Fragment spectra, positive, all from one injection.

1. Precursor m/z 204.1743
data = [(75.0583, 15), (93.9298, 14), (126.9624, 15), (134.0963, 27, "C9H12N+ (loss of C5H10)"), (150.8139, 15), (162.1274, 38, "C11H16N+ (loss of C3H6)"), (204.1743, 1000, "C14H22N+ precursor")]
Which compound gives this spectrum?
Ion formula C14H22N+; adduct and structure open. Observed at 608 s.

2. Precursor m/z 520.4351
data = [(51.0222, 34), (57.0704, 202, "C4H9+"), (71.0861, 45, "C5H11+"), (75.9668, 39), (96.9599, 40), (121.0644, 38), (149.0596, 190, "C9H9O2+"), (177.0546, 1000, "C10H9O3+"), (206.0088, 51), (233.1185, 47)]
What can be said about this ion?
Ion C32H58NO4+, likely [M+NH4]+ of C32H54O4; structure open. Observed at 603 s.

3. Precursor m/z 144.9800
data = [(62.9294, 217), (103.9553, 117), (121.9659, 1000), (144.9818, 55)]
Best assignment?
No annotation. Observed at 659 s.

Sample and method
Organism or sample type: Rattus
Instrument: Q Exactive
Preparation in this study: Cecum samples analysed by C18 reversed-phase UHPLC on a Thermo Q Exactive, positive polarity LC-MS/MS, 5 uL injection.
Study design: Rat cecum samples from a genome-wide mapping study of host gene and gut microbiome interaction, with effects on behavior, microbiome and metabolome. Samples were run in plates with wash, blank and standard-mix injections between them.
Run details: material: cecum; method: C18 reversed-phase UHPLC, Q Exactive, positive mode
Title: SEED - Rat Cecum
